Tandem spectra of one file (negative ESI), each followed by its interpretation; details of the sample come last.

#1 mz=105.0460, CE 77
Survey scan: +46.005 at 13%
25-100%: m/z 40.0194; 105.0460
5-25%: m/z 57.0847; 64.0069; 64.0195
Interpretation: The ion is C6H5N2-. Estimated probability 0.95. It comes off at 0.3 min.
Peak formulas, by exact mass: 105.0460 C6H5N2- precursor; 64.0195 C4H2N-; 64.0069 C3N2-•; 40.0194 C2H2N-

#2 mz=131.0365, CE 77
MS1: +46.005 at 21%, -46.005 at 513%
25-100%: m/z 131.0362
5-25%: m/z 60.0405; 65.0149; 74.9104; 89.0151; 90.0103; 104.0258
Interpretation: The ion is C6H3N4-. Estimated probability 1.00. It comes off at 0.3 min.
Peak formulas, by exact mass: 131.0362 C6H3N4- precursor; 90.0103 C4N3-; 65.0149 C3HN2-

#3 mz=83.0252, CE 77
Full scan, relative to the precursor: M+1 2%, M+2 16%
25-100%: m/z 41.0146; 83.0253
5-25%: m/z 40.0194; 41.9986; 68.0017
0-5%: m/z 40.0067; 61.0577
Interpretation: The ion is C3H3N2O-. Estimated probability 1.00. It comes off at 0.3 min.
Peak formulas, by exact mass: 83.0253 C3H3N2O- precursor; 68.0017 C2N2O-•; 41.9986 CNO-; 40.0194 C2H2N-

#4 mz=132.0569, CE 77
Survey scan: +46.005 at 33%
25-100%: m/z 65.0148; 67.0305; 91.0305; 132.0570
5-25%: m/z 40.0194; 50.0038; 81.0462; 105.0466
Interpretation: The ion is C7H6N3-. Estimated probability 1.00. It comes off at 0.2 min.
Peak formulas, by exact mass: 132.0570 C7H6N3- precursor; 105.0466 C6H5N2-; 91.0305 C5H3N2-; 67.0305 C3H3N2-; 65.0148 C3HN2-; 50.0038 C3N-; 40.0194 C2H2N-

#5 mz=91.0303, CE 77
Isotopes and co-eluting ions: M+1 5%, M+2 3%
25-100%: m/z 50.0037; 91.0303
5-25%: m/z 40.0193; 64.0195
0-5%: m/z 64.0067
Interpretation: The ion is C5H3N2-. Estimated probability 1.00. It comes off at 0.2 min.
Peak formulas, by exact mass: 91.0303 C5H3N2- precursor; 64.0195 C4H2N-; 64.0067 C3N2-•; 50.0037 C3N-

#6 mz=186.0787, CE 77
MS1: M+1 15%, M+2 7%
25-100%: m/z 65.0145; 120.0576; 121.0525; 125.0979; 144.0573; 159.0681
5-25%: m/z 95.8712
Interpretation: Likely formula C9H9N5 ([M-H]-, ion C9H8N5-). Estimated probability 0.94. It comes off at 0.3 min.
Peak formulas, by exact mass: 159.0681 C8H7N4-; 144.0573 C8H6N3-; 121.0525 C5H5N4-; 120.0576 C6H6N3-; 65.0145 C3HN2-

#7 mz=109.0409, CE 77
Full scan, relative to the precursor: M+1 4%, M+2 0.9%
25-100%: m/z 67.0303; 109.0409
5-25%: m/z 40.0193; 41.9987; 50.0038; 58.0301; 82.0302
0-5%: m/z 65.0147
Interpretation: Likely formula C5H6N2O ([M-H]-, ion C5H5N2O-). Estimated probability 0.99. It comes off at 0.2 min.
Peak formulas, by exact mass: 109.0409 C5H5N2O- precursor; 82.0302 C4H4NO-; 67.0303 C3H3N2-; 65.0147 C3HN2-; 50.0038 C3N-; 41.9987 CNO-; 40.0193 C2H2N-
Structure candidates for C5H6N2O [M-H]-, most likely first: 31% N-[(Z)-2-cyanoethenyl]acetamide, CC(=O)NC=CC#N; 8% N-(1-cyanoethenyl)acetamide, C=C(C#N)NC(C)=O; 61% other

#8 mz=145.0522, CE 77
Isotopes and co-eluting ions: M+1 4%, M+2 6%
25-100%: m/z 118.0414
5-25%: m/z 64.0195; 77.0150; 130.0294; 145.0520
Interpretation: Likely formula C7H6N4 ([M-H]-, ion C7H5N4-). Estimated probability 0.98. It comes off at 0.2 min.
Peak formulas, by exact mass: 145.0520 C7H5N4- precursor; 118.0414 C6H4N3-; 77.0150 C4HN2-; 64.0195 C4H2N-

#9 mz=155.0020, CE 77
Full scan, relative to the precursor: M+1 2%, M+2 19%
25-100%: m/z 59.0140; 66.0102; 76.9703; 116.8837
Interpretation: The ion is C3H7O5S-. Estimated probability 0.92. It comes off at 0.2 min.
Peak formulas, by exact mass: 76.9703 CHO2S-; 59.0140 C2H3O2-
Structure candidates for C3H8O5S [M-H]-, most likely first: 8% methyl 2,2-dihydroxyethanesulfonate, COS(=O)(=O)CC(O)O; 4% methyl 1,2-dihydroxyethanesulfonate, COS(=O)(=O)C(O)CO; 4% 1,3-dihydroxypropan-2-yl hydrogen sulfite, O=S(O)OC(CO)CO; 84% other

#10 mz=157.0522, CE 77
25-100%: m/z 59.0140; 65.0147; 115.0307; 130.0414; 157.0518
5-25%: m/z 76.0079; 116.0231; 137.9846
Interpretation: Likely formula C8H6N4 ([M-H]-, ion C8H5N4-). Estimated probability 0.92. It comes off at 0.2 min.
Peak formulas, by exact mass: 157.0518 C8H5N4- precursor; 130.0414 C7H4N3-; 65.0147 C3HN2-
Structure candidates for C8H6N4 [M-H]-, most likely first: 5% [3-(cyanoamino)phenyl]cyanamide, N#CNc1cccc(NC#N)c1; 5% [2-(cyanoamino)phenyl]cyanamide, N#CNc1ccccc1NC#N; 5% quinoxaline-2,3-diimine, N=C1N=c2ccccc2=NC1=N; 4% [4-(cyanoamino)phenyl]cyanamide, N#CNc1ccc(NC#N)cc1; 81% other

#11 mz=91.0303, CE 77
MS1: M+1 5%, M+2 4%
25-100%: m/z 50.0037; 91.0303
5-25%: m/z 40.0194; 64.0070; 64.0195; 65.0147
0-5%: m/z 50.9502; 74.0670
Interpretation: The ion is C5H3N2-. Estimated probability 1.00. It comes off at 0.2 min.
Peak formulas, by exact mass: 91.0303 C5H3N2- precursor; 65.0147 C3HN2-; 64.0195 C4H2N-; 64.0070 C3N2-•; 50.0037 C3N-

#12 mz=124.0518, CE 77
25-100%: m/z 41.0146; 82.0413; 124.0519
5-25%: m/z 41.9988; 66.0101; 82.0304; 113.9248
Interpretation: Likely formula C5H7N3O ([M-H]-, ion C5H6N3O-). Estimated probability 0.99. It comes off at 0.2 min.
Peak formulas, by exact mass: 124.0519 C5H6N3O- precursor; 82.0413 C3H4N3-; 82.0304 C4H4NO-; 41.9988 CNO-
Structure candidates for C5H7N3O [M-H]-, most likely first: 6% CC1=NC(=N)NC(=O)C1 (in silico); 4% 6-amino-2-imino-3H-pyridin-4-ol, N=C1CC(O)=CC(N)=N1; 90% other

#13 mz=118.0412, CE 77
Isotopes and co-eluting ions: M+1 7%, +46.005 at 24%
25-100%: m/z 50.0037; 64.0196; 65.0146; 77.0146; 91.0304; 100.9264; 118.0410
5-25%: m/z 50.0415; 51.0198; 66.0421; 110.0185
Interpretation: Likely formula C6H5N3 ([M-H]-, ion C6H4N3-). Estimated probability 0.95. It comes off at 0.2 min.
Peak formulas, by exact mass: 118.0410 C6H4N3- precursor; 91.0304 C5H3N2-; 77.0146 C4HN2-; 65.0146 C3HN2-; 64.0196 C4H2N-; 50.0037 C3N-
Structure candidates for C6H5N3 [M-H]-, most likely first: 7% 5H-pyrrolo[2,3-b]pyrazine, c1cnc2[nH]ccc2n1; 5% propane-1,1,3-tricarbonitrile, N#CCCC(C#N)C#N; 3% Pyrazolopyrimidine, c1cnc2ccnn2c1; 85% other

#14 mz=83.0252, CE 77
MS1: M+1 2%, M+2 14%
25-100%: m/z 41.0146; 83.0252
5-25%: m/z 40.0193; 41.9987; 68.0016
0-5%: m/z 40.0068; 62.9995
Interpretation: The ion is C3H3N2O-. Estimated probability 1.00. It comes off at 0.2 min.
Peak formulas, by exact mass: 83.0252 C3H3N2O- precursor; 68.0016 C2N2O-•; 41.9987 CNO-; 40.0193 C2H2N-

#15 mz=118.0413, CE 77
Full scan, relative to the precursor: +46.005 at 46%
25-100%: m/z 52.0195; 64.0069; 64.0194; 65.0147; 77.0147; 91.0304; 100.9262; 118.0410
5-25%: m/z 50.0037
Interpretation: Unassigned. It comes off at 0.1 min.

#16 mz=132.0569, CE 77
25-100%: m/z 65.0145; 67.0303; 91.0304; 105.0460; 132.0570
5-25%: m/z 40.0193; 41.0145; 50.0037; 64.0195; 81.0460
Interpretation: The ion is C7H6N3-. Estimated probability 1.00. It comes off at 0.2 min.
Peak formulas, by exact mass: 132.0570 C7H6N3- precursor; 105.0460 C6H5N2-; 91.0304 C5H3N2-; 67.0303 C3H3N2-; 65.0145 C3HN2-; 64.0195 C4H2N-; 50.0037 C3N-; 40.0193 C2H2N-

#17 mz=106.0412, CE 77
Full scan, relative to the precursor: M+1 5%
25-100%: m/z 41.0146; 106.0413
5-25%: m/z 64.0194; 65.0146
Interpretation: Likely formula C5H5N3 ([M-H]-, ion C5H4N3-). Estimated probability 0.90. It comes off at 0.2 min.
Peak formulas, by exact mass: 106.0413 C5H4N3- precursor; 65.0146 C3HN2-; 64.0194 C4H2N-
Structure candidates for C5H5N3 [M-H]-, most likely first: 6% 5-ethynyl-1H-imidazol-2-amine, C#Cc1cnc(N)[nH]1; 4% CC(CC#N)=NC#N (in silico); 90% other

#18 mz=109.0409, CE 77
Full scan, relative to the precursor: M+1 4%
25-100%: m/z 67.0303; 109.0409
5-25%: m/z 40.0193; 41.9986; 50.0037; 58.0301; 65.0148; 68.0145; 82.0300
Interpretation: Likely formula C5H6N2O ([M-H]-, ion C5H5N2O-). Estimated probability 0.99. It comes off at 0.2 min.
Peak formulas, by exact mass: 109.0409 C5H5N2O- precursor; 82.0300 C4H4NO-; 68.0145 C3H2NO-; 67.0303 C3H3N2-; 65.0148 C3HN2-; 50.0037 C3N-; 41.9986 CNO-; 40.0193 C2H2N-
Structure candidates for C5H6N2O [M-H]-, most likely first: 31% N-[(Z)-2-cyanoethenyl]acetamide, CC(=O)NC=CC#N; 8% N-(1-cyanoethenyl)acetamide, C=C(C#N)NC(C)=O; 61% other

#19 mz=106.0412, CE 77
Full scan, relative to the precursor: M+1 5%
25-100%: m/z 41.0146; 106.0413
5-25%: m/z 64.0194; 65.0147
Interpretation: Likely formula C5H5N3 ([M-H]-, ion C5H4N3-). Estimated probability 0.90. It comes off at 0.2 min.
Peak formulas, by exact mass: 106.0413 C5H4N3- precursor; 65.0147 C3HN2-; 64.0194 C4H2N-
Structure candidates for C5H5N3 [M-H]-, most likely first: 6% 5-ethynyl-1H-imidazol-2-amine, C#Cc1cnc(N)[nH]1; 4% CC(CC#N)=NC#N (in silico); 90% other

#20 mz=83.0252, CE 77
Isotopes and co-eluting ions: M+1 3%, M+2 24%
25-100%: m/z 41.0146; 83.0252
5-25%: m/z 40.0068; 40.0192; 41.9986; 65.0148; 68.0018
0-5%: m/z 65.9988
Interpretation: The ion is C3H3N2O-. Estimated probability 1.00. It comes off at 0.2 min.
Peak formulas, by exact mass: 83.0252 C3H3N2O- precursor; 68.0018 C2N2O-•; 65.9988 C3NO-; 65.0148 C3HN2-; 41.9986 CNO-; 40.0192 C2H2N-

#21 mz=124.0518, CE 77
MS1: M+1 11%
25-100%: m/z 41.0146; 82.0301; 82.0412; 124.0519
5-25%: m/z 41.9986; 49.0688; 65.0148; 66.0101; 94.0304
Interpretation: The ion is C5H6N3O-. Estimated probability 1.00. It comes off at 0.2 min.
Peak formulas, by exact mass: 124.0519 C5H6N3O- precursor; 82.0412 C3H4N3-; 82.0301 C4H4NO-; 65.0148 C3HN2-; 41.9986 CNO-

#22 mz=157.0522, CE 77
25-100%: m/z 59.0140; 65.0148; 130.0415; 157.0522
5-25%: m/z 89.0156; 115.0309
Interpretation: Likely formula C8H6N4 ([M-H]-, ion C8H5N4-). Estimated probability 0.93. It comes off at 0.3 min.
Peak formulas, by exact mass: 157.0522 C8H5N4- precursor; 130.0415 C7H4N3-; 65.0148 C3HN2-
Structure candidates for C8H6N4 [M-H]-, most likely first: 5% [3-(cyanoamino)phenyl]cyanamide, N#CNc1cccc(NC#N)c1; 5% [2-(cyanoamino)phenyl]cyanamide, N#CNc1ccccc1NC#N; 5% quinoxaline-2,3-diimine, N=C1N=c2ccccc2=NC1=N; 4% [4-(cyanoamino)phenyl]cyanamide, N#CNc1ccc(NC#N)cc1; 81% other

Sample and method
Source: Escherichia coli
Instrument: Thermo Orbitrap Exploris 240
Dose: 4x MIC
Time: 4 h
Material: bacterial cell pellet
Strain: clinical isolate
Project: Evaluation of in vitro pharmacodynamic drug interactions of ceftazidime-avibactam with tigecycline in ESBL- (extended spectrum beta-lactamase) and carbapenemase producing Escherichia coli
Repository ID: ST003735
